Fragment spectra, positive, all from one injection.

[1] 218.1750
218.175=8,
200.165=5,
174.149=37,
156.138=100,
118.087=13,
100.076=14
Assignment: The ion is C11H24NO3+. RT 501 s.
Assigned peaks: 100.076 = C5H10NO+; 118.087 = C5H12NO2+; 156.138 = C9H18NO+ (C2H6O2 lost); 174.149 = C9H20NO2+ (C2H4O lost); 200.165 = C11H22NO2+ (H2O lost); 218.175 = precursor

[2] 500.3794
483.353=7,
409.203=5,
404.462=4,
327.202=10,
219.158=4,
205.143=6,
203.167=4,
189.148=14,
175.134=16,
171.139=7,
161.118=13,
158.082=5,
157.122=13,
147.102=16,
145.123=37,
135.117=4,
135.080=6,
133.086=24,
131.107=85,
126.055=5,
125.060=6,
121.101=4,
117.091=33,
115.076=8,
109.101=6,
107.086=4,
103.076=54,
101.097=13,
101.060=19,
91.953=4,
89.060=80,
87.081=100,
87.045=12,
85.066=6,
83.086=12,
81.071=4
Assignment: Likely formula C24H50O9 ([M+NH4]+, ion C24H54NO9+). Class: Organooxygen compounds. RT 502 s.
Assigned peaks: 81.071 = C6H9+; 83.086 = C6H11+; 85.066 = C5H9O+; 87.045 = C4H7O2+; 87.081 = C5H11O+; 89.060 = C4H9O2+; 101.060 = C5H9O2+; 101.097 = C6H13O+; 103.076 = C5H11O2+; 109.101 = C8H13+; 115.076 = C6H11O2+; 117.091 = C6H13O2+; 125.060 = C7H9O2+; 131.107 = C7H15O2+; 133.086 = C6H13O3+; 135.080 = C9H11O+; 145.123 = C8H17O2+; 147.102 = C7H15O3+; 157.122 = C9H17O2+; 158.082 = C7H12NO3+; 161.118 = C8H17O3+; 171.139 = C10H19O2+; 175.134 = C9H19O3+; 189.148 = C10H21O3+; 327.202 = C14H31O8+; 483.353 = C24H51O9+ (NH3 lost)

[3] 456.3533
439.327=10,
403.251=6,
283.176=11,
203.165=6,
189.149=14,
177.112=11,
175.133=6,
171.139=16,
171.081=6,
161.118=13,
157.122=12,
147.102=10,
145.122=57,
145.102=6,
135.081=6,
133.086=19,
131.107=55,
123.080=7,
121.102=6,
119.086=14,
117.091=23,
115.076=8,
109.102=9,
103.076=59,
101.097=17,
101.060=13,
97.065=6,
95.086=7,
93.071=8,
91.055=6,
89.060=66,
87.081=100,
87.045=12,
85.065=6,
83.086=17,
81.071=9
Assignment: Likely formula C22H46O8 ([M+NH4]+, ion C22H50NO8+). Class: Organooxygen compounds. RT 505 s.
Assigned peaks: 81.071 = C6H9+; 83.086 = C6H11+; 85.065 = C5H9O+; 87.045 = C4H7O2+; 87.081 = C5H11O+; 89.060 = C4H9O2+; 91.055 = C7H7+; 93.071 = C7H9+; 95.086 = C7H11+; 97.065 = C6H9O+; 101.060 = C5H9O2+; 101.097 = C6H13O+; 103.076 = C5H11O2+; 109.102 = C8H13+; 115.076 = C6H11O2+; 117.091 = C6H13O2+; 119.086 = C9H11+; 121.102 = C9H13+; 123.080 = C8H11O+; 131.107 = C7H15O2+; 133.086 = C6H13O3+; 135.081 = C9H11O+; 145.102 = C11H13+; 145.122 = C8H17O2+; 147.102 = C7H15O3+; 157.122 = C9H17O2+; 161.118 = C8H17O3+; 171.081 = C12H11O+; 171.139 = C10H19O2+; 175.133 = C9H19O3+; 177.112 = C8H17O4+; 189.149 = C10H21O3+; 203.165 = C11H23O3+; 283.176 = C12H27O7+; 439.327 = C22H47O8+ (NH3 lost)

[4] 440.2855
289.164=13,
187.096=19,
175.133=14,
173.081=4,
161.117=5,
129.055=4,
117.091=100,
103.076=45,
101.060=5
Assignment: Likely formula C20H38O9 ([M+NH4]+, ion C20H42NO9+). RT 508 s.
Assigned peaks: 101.060 = C5H9O2+; 103.076 = C5H11O2+; 117.091 = C6H13O2+; 129.055 = C6H9O3+; 161.117 = C8H17O3+; 175.133 = C9H19O3+; 187.096 = C9H15O4+

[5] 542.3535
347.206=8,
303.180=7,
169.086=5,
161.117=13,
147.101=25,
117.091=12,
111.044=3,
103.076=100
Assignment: Likely formula C25H48O11 ([M+NH4]+, ion C25H52NO11+). RT 517 s.
Assigned peaks: 103.076 = C5H11O2+; 117.091 = C6H13O2+; 147.101 = C7H15O3+; 161.117 = C8H17O3+; 169.086 = C9H13O3+

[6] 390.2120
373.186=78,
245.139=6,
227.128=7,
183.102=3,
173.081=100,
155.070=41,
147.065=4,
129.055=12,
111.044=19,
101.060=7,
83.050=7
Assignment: Likely formula C18H28O8 ([M+NH4]+, ion C18H32NO8+). Class: Carboxylic acids and derivatives. RT 521 s.
Candidates for C18H28O8 [M+NH4]+, with the chance of each: O=C1CCCCC(=O)OCCOC(=O)CCCCC(=O)OCCCCO1 (in silico) 0.11; other 0.89
Assigned peaks: 83.050 = C5H7O+; 101.060 = C5H9O2+; 111.044 = C6H7O2+; 129.055 = C6H9O3+; 155.070 = C8H11O3+; 173.081 = C8H13O4+; 227.128 = C12H19O4+; 245.139 = C12H21O5+; 373.186 = C18H29O8+ (NH3 lost)

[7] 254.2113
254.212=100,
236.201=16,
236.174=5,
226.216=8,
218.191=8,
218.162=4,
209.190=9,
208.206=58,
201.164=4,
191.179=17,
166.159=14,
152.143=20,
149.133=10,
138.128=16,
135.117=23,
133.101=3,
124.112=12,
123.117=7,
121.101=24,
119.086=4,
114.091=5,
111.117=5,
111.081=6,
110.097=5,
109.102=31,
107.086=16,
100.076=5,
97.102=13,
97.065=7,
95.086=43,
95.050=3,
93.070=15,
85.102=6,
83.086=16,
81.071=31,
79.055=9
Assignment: The ion is C15H28NO2+. RT 522 s.
Assigned peaks: 79.055 = C6H7+; 81.071 = C6H9+; 83.086 = C6H11+; 85.102 = C6H13+; 93.070 = C7H9+; 95.050 = C6H7O+; 95.086 = C7H11+; 97.065 = C6H9O+; 97.102 = C7H13+; 100.076 = C5H10NO+; 107.086 = C8H11+; 109.102 = C8H13+; 110.097 = C7H12N+; 111.081 = C7H11O+; 111.117 = C8H15+; 114.091 = C6H12NO+; 119.086 = C9H11+; 121.101 = C9H13+; 123.117 = C9H15+; 124.112 = C8H14N+; 133.101 = C10H13+; 135.117 = C10H15+; 138.128 = C9H16N+; 149.133 = C11H17+; 152.143 = C10H18N+; 166.159 = C11H20N+ (C4H8O2 lost); 191.179 = C14H23+ (CH5NO2 lost); 201.164 = C15H21+ (2 H2O + NH3 lost); 208.206 = C14H26N+ (CH2O2 lost); 209.190 = C14H25O+ (CH3NO lost); 218.191 = C15H24N+ (2 H2O lost); 226.216 = C14H28NO+ (CO lost); 236.201 = C15H26NO+ (H2O lost); 254.212 = precursor

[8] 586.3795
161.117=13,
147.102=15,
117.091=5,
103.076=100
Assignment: Likely formula C27H52O12 ([M+NH4]+, ion C27H56NO12+). RT 525 s.
Assigned peaks: 103.076 = C5H11O2+; 117.091 = C6H13O2+; 147.102 = C7H15O3+; 161.117 = C8H17O3+

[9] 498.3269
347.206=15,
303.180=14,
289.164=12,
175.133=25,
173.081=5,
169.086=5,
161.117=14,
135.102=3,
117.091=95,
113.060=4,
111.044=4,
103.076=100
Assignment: Likely formula C23H44O10 ([M+NH4]+, ion C23H48NO10+). RT 530 s.
Assigned peaks: 103.076 = C5H11O2+; 111.044 = C6H7O2+; 113.060 = C6H9O2+; 117.091 = C6H13O2+; 161.117 = C8H17O3+; 169.086 = C9H13O3+; 173.081 = C8H13O4+; 175.133 = C9H19O3+

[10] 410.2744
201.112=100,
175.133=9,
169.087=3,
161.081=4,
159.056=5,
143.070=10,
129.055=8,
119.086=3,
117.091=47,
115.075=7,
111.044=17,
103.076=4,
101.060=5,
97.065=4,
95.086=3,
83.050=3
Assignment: Likely formula C19H36O8 ([M+NH4]+, ion C19H40NO8+). RT 540 s.
Assigned peaks: 97.065 = C6H9O+; 101.060 = C5H9O2+; 103.076 = C5H11O2+; 111.044 = C6H7O2+; 115.075 = C6H11O2+; 117.091 = C6H13O2+; 129.055 = C6H9O3+; 143.070 = C7H11O3+; 161.081 = C7H13O4+; 175.133 = C9H19O3+; 201.112 = C10H17O4+

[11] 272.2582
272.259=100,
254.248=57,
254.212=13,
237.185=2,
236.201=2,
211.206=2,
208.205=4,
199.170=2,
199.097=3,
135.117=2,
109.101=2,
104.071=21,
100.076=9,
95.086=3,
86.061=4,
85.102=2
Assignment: Likely formula C16H33NO2 ([M+H]+, ion C16H34NO2+). RT 541 s.
Assigned peaks: 86.061 = C4H8NO+; 95.086 = C7H11+; 100.076 = C5H10NO+; 104.071 = C4H10NO2+; 109.101 = C8H13+; 254.248 = C16H32NO+ (H2O lost); 272.259 = precursor

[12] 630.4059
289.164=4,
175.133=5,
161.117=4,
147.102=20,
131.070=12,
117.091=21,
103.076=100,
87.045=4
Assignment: Likely formula C29H56O13 ([M+NH4]+, ion C29H60NO13+). RT 545 s.
Assigned peaks: 103.076 = C5H11O2+; 117.091 = C6H13O2+; 131.070 = C6H11O3+; 147.102 = C7H15O3+; 175.133 = C9H19O3+

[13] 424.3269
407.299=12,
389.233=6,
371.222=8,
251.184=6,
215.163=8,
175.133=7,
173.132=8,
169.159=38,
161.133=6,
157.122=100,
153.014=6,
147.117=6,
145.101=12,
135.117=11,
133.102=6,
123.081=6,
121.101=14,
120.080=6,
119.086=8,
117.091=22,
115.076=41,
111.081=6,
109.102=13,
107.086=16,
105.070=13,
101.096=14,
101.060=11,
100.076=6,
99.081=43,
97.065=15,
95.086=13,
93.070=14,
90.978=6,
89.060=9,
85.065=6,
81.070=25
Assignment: Likely formula C21H42O7 ([M+NH4]+, ion C21H46NO7+). Class: Organooxygen compounds. RT 548 s.
Candidates for C21H42O7 [M+NH4]+, with the chance of each: C=CCOCC(C)OCC(C)OCC(C)OCC(C)OCC(C)OCC(C)O 0.41; other 0.59
Assigned peaks: 81.070 = C6H9+; 85.065 = C5H9O+; 89.060 = C4H9O2+; 93.070 = C7H9+; 95.086 = C7H11+; 97.065 = C6H9O+; 99.081 = C6H11O+; 101.060 = C5H9O2+; 101.096 = C6H13O+; 105.070 = C8H9+; 107.086 = C8H11+; 109.102 = C8H13+; 111.081 = C7H11O+; 115.076 = C6H11O2+; 117.091 = C6H13O2+; 119.086 = C9H11+; 121.101 = C9H13+; 123.081 = C8H11O+; 133.102 = C10H13+; 135.117 = C10H15+; 145.101 = C11H13+; 147.117 = C11H15+; 157.122 = C9H17O2+; 161.133 = C12H17+; 169.159 = C11H21O+; 173.132 = C13H17+; 175.133 = C9H19O3+

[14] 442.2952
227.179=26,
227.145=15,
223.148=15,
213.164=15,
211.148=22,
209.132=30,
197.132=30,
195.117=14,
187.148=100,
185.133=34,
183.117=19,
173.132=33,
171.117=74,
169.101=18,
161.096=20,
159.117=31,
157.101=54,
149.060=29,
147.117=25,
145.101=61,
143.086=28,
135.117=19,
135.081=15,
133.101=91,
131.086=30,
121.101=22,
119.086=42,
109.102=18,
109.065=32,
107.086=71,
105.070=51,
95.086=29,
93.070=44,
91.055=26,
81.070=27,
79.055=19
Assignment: The ion is C27H40NO4+. RT 555 s.
Assigned peaks: 79.055 = C6H7+; 81.070 = C6H9+; 91.055 = C7H7+; 93.070 = C7H9+; 95.086 = C7H11+; 105.070 = C8H9+; 107.086 = C8H11+; 109.065 = C7H9O+; 109.102 = C8H13+; 119.086 = C9H11+; 121.101 = C9H13+; 131.086 = C10H11+; 133.101 = C10H13+; 135.081 = C9H11O+; 135.117 = C10H15+; 143.086 = C11H11+; 145.101 = C11H13+; 147.117 = C11H15+; 149.060 = C9H9O2+; 157.101 = C12H13+; 159.117 = C12H15+; 161.096 = C11H13O+; 169.101 = C13H13+; 171.117 = C13H15+; 173.132 = C13H17+; 183.117 = C14H15+; 185.133 = C14H17+; 187.148 = C14H19+; 195.117 = C15H15+; 197.132 = C15H17+; 209.132 = C16H17+; 211.148 = C16H19+; 213.164 = C16H21+; 223.148 = C17H19+; 227.145 = C16H19O+

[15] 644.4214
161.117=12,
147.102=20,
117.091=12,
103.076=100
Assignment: Likely formula C30H58O13 ([M+NH4]+, ion C30H62NO13+). Class: Organooxygen compounds. RT 562 s.
Assigned peaks: 103.076 = C5H11O2+; 117.091 = C6H13O2+; 147.102 = C7H15O3+; 161.117 = C8H17O3+

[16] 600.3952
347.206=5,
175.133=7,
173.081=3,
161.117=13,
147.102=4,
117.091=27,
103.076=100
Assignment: Likely formula C28H54O12 ([M+NH4]+, ion C28H58NO12+). Class: Organooxygen compounds. RT 563 s.
Assigned peaks: 103.076 = C5H11O2+; 117.091 = C6H13O2+; 147.102 = C7H15O3+; 161.117 = C8H17O3+; 175.133 = C9H19O3+

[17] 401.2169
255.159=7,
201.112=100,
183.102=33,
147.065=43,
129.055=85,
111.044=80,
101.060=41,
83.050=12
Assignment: The ion is C20H33O8+. Class: Carboxylic acids and derivatives. RT 566 s.
Assigned peaks: 83.050 = C5H7O+; 101.060 = C5H9O2+; 111.044 = C6H7O2+; 129.055 = C6H9O3+; 147.065 = C6H11O4+; 183.102 = C10H15O3+; 201.112 = C10H17O4+; 255.159 = C14H23O4+

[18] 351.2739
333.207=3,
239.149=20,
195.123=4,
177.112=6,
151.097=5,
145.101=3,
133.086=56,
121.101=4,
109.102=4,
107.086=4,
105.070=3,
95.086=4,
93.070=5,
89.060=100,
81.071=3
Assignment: Likely formula C18H38O6 ([M+H]+, ion C18H39O6+). Class: Organooxygen compounds. RT 568 s.
Candidates for C18H38O6 [M+H]+, with the chance of each: 3,6,9,12,15-Pentaoxatricosan-1-ol, CCCCCCCCOCCOCCOCCOCCOCCO 0.50; CCCCCC(CC)OCCOCCOCCOCCOCCO 0.04; other 0.46
Assigned peaks: 89.060 = C4H9O2+; 93.070 = C7H9+; 107.086 = C8H11+; 133.086 = C6H13O3+; 151.097 = C6H15O4+; 177.112 = C8H17O4+; 195.123 = C8H19O5+

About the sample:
Source given for the study: environmental samples
Mass spectrometer: Q Exactive
Preparation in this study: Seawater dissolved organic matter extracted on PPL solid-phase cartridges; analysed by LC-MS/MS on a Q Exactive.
Sample: material: seawater dissolved organic matter (PPL extract); setting: coastal survey (MBHUI); extract: PPL solid phase extraction
Dataset: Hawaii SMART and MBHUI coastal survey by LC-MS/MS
Tags: DOM, Hawaii, Non-targeted LC-MS/MS
